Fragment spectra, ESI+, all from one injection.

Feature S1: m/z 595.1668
(287.0552,100) "C15H11O6+",(457.1147,22) "C23H21O10+",(409.0921,18),(325.0711,15) "C18H13O6+",(333.7372,14),(439.1017,14),(379.0828,14),(427.1023,13) "C22H19O9+"
(421.0931,11),(337.0705,9) "C19H13O6+",(403.0825,8),(355.0832,7) "C19H15O7+",(333.7003,7),(481.1139,6) "C25H21O10+",(391.0826,6),(421.0035,5)
(523.1249,5) "C27H23O11+",(541.1356,5) "C27H25O12+",(121.0290,5),(475.1223,5),(333.7941,5),(82.9266,5),(511.1202,4),(56.0270,3)
(56.0579,3)
Assignment: Formula C27H30O15, ion [M+H]+. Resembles Vicenin 2 (O=c1cc(-c2ccc(O)cc2)oc2c(C3OC(CO)C(O)C(O)C3O)c(O)c(C3OC(CO)C(O)C(O)C3O)c(O)c12) but not peak for peak; possibly an isomer. Could also be 5,7-dihydroxy-3-(4-hydroxyphenyl)-6,8-bis[3,4,5-trihydroxy-6-(hydroxymethyl)oxan-2-yl]chromen-4-one (O=c1c(-c2ccc(O)cc2)coc2c(C3OC(CO)C(O)C(O)C3O)c(O)c(C3OC(CO)C(O)C(O)C3O)c(O)c12). It comes off at 3.5 min.

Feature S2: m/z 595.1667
(287.0553,100) "C15H11O6+",(457.1125,18) "C23H21O10+",(379.0813,17),(325.0708,16) "C18H13O6+",(333.6606,15),(409.0931,12),(541.1376,10),(439.1035,10)
(403.0810,10),(559.1445,8) "C27H27O13+",(421.0925,8),(420.8839,8),(481.1141,8) "C25H21O10+",(420.9347,7),(270.9886,7),(511.1265,7) "C26H23O11+"
(427.1043,7) "C22H19O9+",(546.6533,6),(496.8621,6),(349.0713,6),(333.7263,6),(281.2072,5),(423.0969,5),(121.0283,5) "C7H5O2+"
(82.9154,4)
Assignment: Ion formula C27H31O15+; adduct and structure open. Estimated probability 1.00. It comes off at 3.5 min.

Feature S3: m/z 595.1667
(287.0551,100) "C15H11O6+",(457.1138,30) "C23H21O10+",(379.0821,25),(333.7036,20),(325.0723,15) "C18H13O6+",(409.0913,14),(439.1034,11),(421.0949,9)
(541.1293,8),(337.0723,8) "C19H13O6+",(271.0311,8) "C7H11O11+",(420.9776,8),(550.8264,7),(315.0107,6)
Assignment: Ion formula C27H31O15+; adduct and structure open. Class: Flavonoids. Estimated probability 0.98. It comes off at 3.5 min.

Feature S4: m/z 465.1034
(303.0500,100) "C15H11O7+",(465.1039,67) "precursor",(345.0608,62) "C17H13O8+",(447.0917,46) "C21H19O11+",(429.0807,36) "C21H17O10+",(399.0721,19) "C20H15O9+",(369.0594,18) "C19H13O8+",(315.0507,14) "C16H11O7+"
(411.0719,12) "C21H15O9+",(333.7186,11),(345.0220,6),(383.0776,5) "C20H15O8+",(271.0605,5) "C15H11O5+",(271.0348,4),(327.0461,4),(82.9295,4)
(261.0378,4),(299.8064,4)
Assignment: Ion formula C21H21O12+; adduct and structure open. Class: Flavonoids. Estimated probability 1.00. It comes off at 3.5 min.

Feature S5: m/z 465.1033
(303.0501,100) "C15H11O7+",(465.1035,61) "precursor",(345.0607,45) "C17H13O8+",(447.0923,40) "C21H19O11+",(429.0818,35) "C21H17O10+",(369.0619,16) "C19H13O8+",(399.0699,12) "C20H15O9+",(315.0510,12) "C16H11O7+"
(411.0706,11) "C21H15O9+",(333.7192,10),(375.0715,7) "C18H15O9+",(383.0758,5) "C20H15O8+",(91.0391,5) "C3H7O3+",(420.9823,5),(333.6767,5),(82.9238,3)
(343.9955,3),(270.9894,3),(199.8513,3),(288.7462,3)
Assignment: Ion formula C21H21O12+; adduct and structure open. Class: Flavonoids. Estimated probability 1.00. It comes off at 3.5 min.

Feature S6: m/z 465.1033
(303.0502,100) "C15H11O7+",(465.1032,74) "precursor",(345.0608,70) "C17H13O8+",(447.0931,55) "C21H19O11+",(429.0828,41) "C21H17O10+",(399.0720,21) "C20H15O9+",(369.0611,16) "C19H13O8+",(315.0493,14) "C16H11O7+"
(411.0719,12) "C21H15O9+",(333.6983,11),(375.0691,8),(327.0482,6),(383.0751,6) "C20H15O8+",(355.0810,4) "C19H15O7+",(333.7590,3)
Assignment: Ion formula C21H21O12+; adduct and structure open. Class: Flavonoids. Estimated probability 1.00. It comes off at 3.5 min.

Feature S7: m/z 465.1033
(303.0501,100) "C15H11O7+",(465.1028,82) "precursor",(345.0603,74) "C17H13O8+",(447.0927,60) "C21H19O11+",(429.0812,52) "C21H17O10+",(399.0718,26) "C20H15O9+",(315.0502,17) "C16H11O7+",(369.0614,14) "C19H13O8+"
(411.0719,14) "C21H15O9+",(383.0758,11) "C20H15O8+",(375.0704,9) "C18H15O9+",(333.7011,9),(327.0504,6) "C17H11O7+",(271.0174,5),(345.0177,5),(82.9202,4)
(333.6612,3),(386.9341,3),(357.0676,3)
Assignment: Ion formula C21H21O12+; adduct and structure open. Class: Flavonoids. Estimated probability 1.00. It comes off at 3.5 min.

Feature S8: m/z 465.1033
(303.0499,100) "C15H11O7+",(465.1032,96) "precursor",(447.0924,78) "C21H19O11+",(345.0605,74) "C17H13O8+",(429.0819,55) "C21H17O10+",(315.0495,26) "C16H11O7+",(399.0706,22) "C20H15O9+",(369.0588,18)
(411.0731,15) "C21H15O9+",(375.0720,11) "C18H15O9+",(383.0759,9) "C20H15O8+",(327.0510,5) "C17H11O7+",(343.0452,5) "C17H11O8+",(355.0831,4) "C19H15O7+",(261.0366,4),(316.7237,3)
(217.0492,3),(387.0735,3),(58.9339,3)
Assignment: Ion formula C21H21O12+; adduct and structure open. Class: Flavonoids. Estimated probability 1.00. It comes off at 3.5 min.

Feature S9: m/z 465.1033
(303.0500,100) "C15H11O7+",(465.1037,93) "precursor",(345.0606,70) "C17H13O8+",(447.0926,63) "C21H19O11+",(429.0817,48) "C21H17O10+",(369.0606,21) "C19H13O8+",(399.0720,21) "C20H15O9+",(315.0495,16) "C16H11O7+"
(411.0722,16) "C21H15O9+",(333.7053,10),(327.0511,7) "C17H11O7+",(375.0721,7) "C18H15O9+",(355.0817,5) "C19H15O7+",(345.0995,5),(383.0753,5) "C20H15O8+",(387.0705,4) "C19H15O9+"
(333.6658,4),(419.1225,4),(420.9384,4),(316.0576,3),(145.0504,3)
Assignment: Ion formula C21H21O12+; adduct and structure open. Estimated probability 1.00. It comes off at 3.6 min.

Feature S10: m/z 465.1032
(303.0499,100) "C15H11O7+",(465.1033,92) "precursor",(447.0926,71) "C21H19O11+",(345.0608,65) "C17H13O8+",(429.0816,57) "C21H17O10+",(399.0713,26) "C20H15O9+",(369.0606,19) "C19H13O8+",(315.0493,19) "C16H11O7+"
(411.0710,17) "C21H15O9+",(375.0711,12) "C18H15O9+",(333.6783,6),(355.0813,6) "C19H15O7+",(383.0756,5) "C20H15O8+",(327.0516,4) "C17H11O7+",(419.1218,4),(333.7181,4)
(343.0447,4),(271.0088,3)
Assignment: Ion formula C21H21O12+; adduct and structure open. Class: Flavonoids. Estimated probability 1.00. It comes off at 3.6 min.

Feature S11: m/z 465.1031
(303.0501,100) "C15H11O7+",(465.1033,78) "precursor",(345.0606,64) "C17H13O8+",(447.0923,52) "C21H19O11+",(429.0816,45) "C21H17O10+",(399.0708,19) "C20H15O9+",(315.0497,18) "C16H11O7+",(369.0609,16) "C19H13O8+"
(411.0702,13) "C21H15O9+",(375.0717,7) "C18H15O9+",(383.0757,6) "C20H15O8+",(327.0508,6) "C17H11O7+",(355.0818,3)
Assignment: Ion formula C21H21O12+; adduct and structure open. Class: Flavonoids. Estimated probability 1.00. It comes off at 3.6 min.

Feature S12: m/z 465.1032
(303.0501,100) "C15H11O7+",(465.1032,43) "precursor",(345.0607,35) "C17H13O8+",(447.0928,31) "C21H19O11+",(429.0825,24) "C21H17O10+",(369.0601,12) "C19H13O8+",(399.0715,10) "C20H15O9+",(315.0504,9) "C16H11O7+"
(411.0714,8) "C21H15O9+",(375.0735,5),(383.0754,4)
Assignment: Ion formula C21H21O12+; adduct and structure open. Class: Flavonoids. Estimated probability 1.00. It comes off at 3.6 min.

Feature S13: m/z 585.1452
(423.0927,100) "C19H19O11+",(261.0395,80) "C13H9O6+",(303.0502,29) "C15H11O7+",(405.0821,20) "C19H17O10+",(327.0497,15) "C17H11O7+",(387.0689,13),(273.0405,8) "C14H9O6+",(285.0388,8) "C15H9O6+"
(85.0288,7) "C4H5O2+",(357.0619,7) "C18H13O8+",(369.0602,7)
Assignment: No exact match. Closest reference: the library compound, O=c1cc(-c2ccc(O)c(O)c2)oc2c(C3OC(CO)C(O)C(O)C3OC3OC(CO)C(O)C(O)C3O)c(O)cc(O)c12 ([M+H]+ 611.1607), shifted by -26.0157 (-C2H2). Likely C25H28O16, observed as [M+H]+. Reads as C2H2 fewer. The link is tentative. It comes off at 3.6 min.

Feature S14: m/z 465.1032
(303.0500,100) "C15H11O7+",(465.1033,47) "precursor",(345.0605,38) "C17H13O8+",(447.0927,32) "C21H19O11+",(429.0819,26) "C21H17O10+",(399.0706,11) "C20H15O9+",(369.0606,10) "C19H13O8+",(315.0500,9) "C16H11O7+"
(411.0720,7) "C21H15O9+",(375.0706,5) "C18H15O9+"
Assignment: Ion formula C21H21O12+; adduct and structure open. Class: Flavonoids. Estimated probability 1.00. It comes off at 3.6 min.

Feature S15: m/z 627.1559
(303.0502,100) "C15H11O7+",(465.1035,33) "C21H21O12+",(447.0920,13) "C21H19O11+",(627.1529,11) "precursor",(345.0612,5) "C17H13O8+",(429.0828,5) "C21H17O10+",(91.0394,5) "C3H7O3+",(85.0290,4)
Assignment: Quercetin 3-O-sophoroside, O=c1c(OC2OC(CO)C(O)C(O)C2OC2OC(CO)C(O)C(O)C2O)c(-c2ccc(O)c(O)c2)oc2cc(O)cc(O)c12 or a close isomer (C27H30O17, [M+H]+). Class: Flavonoids. Estimated probability 0.91. It comes off at 3.6 min.
Candidates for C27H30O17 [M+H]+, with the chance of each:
- 24% q-Gal-glu, O=c1c(OC2OC(CO)C(O)C(O)C2O)c(-c2ccc(O)c(O)c2)oc2cc(OC3OC(CO)C(O)C(O)C3O)cc(O)c12
- 7% Quercetin 3-gentiobioside, O=c1c(OC2OC(COC3OC(CO)C(O)C(O)C3O)C(O)C(O)C2O)c(-c2ccc(O)c(O)c2)oc2cc(O)cc(O)c12
- 7% Quercetin 3-O-sophoroside, O=c1c(OC2OC(CO)C(O)C(O)C2OC2OC(CO)C(O)C(O)C2O)c(-c2ccc(O)c(O)c2)oc2cc(O)cc(O)c12
- 4% Quercetin-3,4'-O-di-beta-glucoside, O=c1c(OC2OC(CO)C(O)C(O)C2O)c(-c2ccc(OC3OC(CO)C(O)C(O)C3O)c(O)c2)oc2cc(O)cc(O)c12
- 4% Quercetin 3-beta-laminaribioside, O=c1c(OC2OC(CO)C(O)C(OC3OC(CO)C(O)C(O)C3O)C2O)c(-c2ccc(O)c(O)c2)oc2cc(O)cc(O)c12
- 54% none of these

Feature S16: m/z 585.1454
(261.0397,100) "C13H9O6+",(423.0924,69) "C19H19O11+",(303.0503,15) "C15H11O7+",(405.0820,11) "C19H17O10+",(85.0290,10) "C4H5O2+",(327.0490,5) "C17H11O7+",(261.0121,5),(273.0397,5) "C14H9O6+"
(145.0500,3),(499.6783,3),(350.3419,3),(451.8852,3)
Assignment: Likely formula C25H28O16 ([M+H]+, ion C25H29O16+). Class: Benzopyrans. Estimated probability 0.99. It comes off at 3.6 min.

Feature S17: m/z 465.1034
(303.0500,100) "C15H11O7+",(465.1037,82) "precursor",(345.0607,70) "C17H13O8+",(447.0925,59) "C21H19O11+",(429.0819,47) "C21H17O10+",(315.0497,23) "C16H11O7+",(399.0713,21) "C20H15O9+",(369.0611,19) "C19H13O8+"
(411.0714,15) "C21H15O9+",(375.0716,7) "C18H15O9+",(383.0754,7) "C20H15O8+",(327.0507,7) "C17H11O7+",(355.0817,4),(148.0476,3)
Assignment: Ion formula C21H21O12+; adduct and structure open. Class: Flavonoids. Estimated probability 1.00. It comes off at 3.6 min.

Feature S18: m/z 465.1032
(303.0501,100) "C15H11O7+",(465.1035,76) "precursor",(345.0606,73) "C17H13O8+",(447.0922,62) "C21H19O11+",(429.0821,47) "C21H17O10+",(399.0714,19) "C20H15O9+",(369.0611,19) "C19H13O8+",(411.0715,16) "C21H15O9+"
(315.0498,15) "C16H11O7+",(383.0764,9) "C20H15O8+",(375.0706,9) "C18H15O9+",(327.0508,6) "C17H11O7+",(147.0441,4) "C9H7O2+",(355.0826,4),(387.0712,3)
Assignment: Ion formula C21H21O12+; adduct and structure open. Estimated probability 1.00. It comes off at 3.6 min.

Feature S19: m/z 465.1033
(303.0501,100) "C15H11O7+",(465.1033,64) "precursor",(345.0608,53) "C17H13O8+",(447.0927,48) "C21H19O11+",(429.0822,36) "C21H17O10+",(399.0709,18) "C20H15O9+",(369.0615,16) "C19H13O8+",(315.0498,12) "C16H11O7+"
(411.0713,12) "C21H15O9+",(375.0712,6) "C18H15O9+",(383.0765,5) "C20H15O8+",(147.0441,4) "C9H7O2+",(327.0507,4) "C17H11O7+",(355.0841,3)
Assignment: Ion formula C21H21O12+; adduct and structure open. Class: Flavonoids. Estimated probability 1.00. It comes off at 3.7 min.

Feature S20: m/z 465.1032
(303.0502,100) "C15H11O7+",(465.1035,80) "precursor",(345.0610,64) "C17H13O8+",(447.0928,59) "C21H19O11+",(429.0822,45) "C21H17O10+",(399.0715,22) "C20H15O9+",(369.0610,18) "C19H13O8+",(315.0502,18) "C16H11O7+"
(411.0715,14) "C21H15O9+",(375.0719,9) "C18H15O9+",(383.0753,6) "C20H15O8+",(355.0830,5) "C19H15O7+",(147.0442,4)
Assignment: Ion formula C21H21O12+; adduct and structure open. Class: Flavonoids. Estimated probability 1.00. It comes off at 3.7 min.

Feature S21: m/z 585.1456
(261.0396,100) "C13H9O6+",(423.0929,72) "C19H19O11+",(303.0489,14) "C15H11O7+",(405.0824,10) "C19H17O10+",(387.0713,10) "C19H15O9+",(85.0291,9) "C4H5O2+",(327.0490,7) "C17H11O7+",(145.0493,5) "C6H9O4+"
(147.0444,4) "C9H7O2+",(273.0410,4) "C14H9O6+",(496.5515,4),(97.0290,4),(369.0618,3),(127.0393,3),(229.2275,3),(516.3690,3)
(200.8239,3)
Assignment: Likely formula C25H28O16 ([M+H]+, ion C25H29O16+). Class: Benzopyrans. Estimated probability 0.98. It comes off at 3.7 min.

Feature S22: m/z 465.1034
(303.0503,100) "C15H11O7+",(465.1032,62) "precursor",(345.0609,53) "C17H13O8+",(447.0926,46) "C21H19O11+",(429.0821,36) "C21H17O10+",(399.0709,16) "C20H15O9+",(369.0609,14) "C19H13O8+",(315.0501,13) "C16H11O7+"
(411.0716,13) "C21H15O9+",(375.0711,7) "C18H15O9+",(383.0773,6) "C20H15O8+",(327.0515,4) "C17H11O7+"
Assignment: Ion formula C21H21O12+; adduct and structure open. Class: Flavonoids. Estimated probability 1.00. It comes off at 3.7 min.

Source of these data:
Sample origin: Hypericum perforatum
MS platform: Orbitrap Fusion
Sample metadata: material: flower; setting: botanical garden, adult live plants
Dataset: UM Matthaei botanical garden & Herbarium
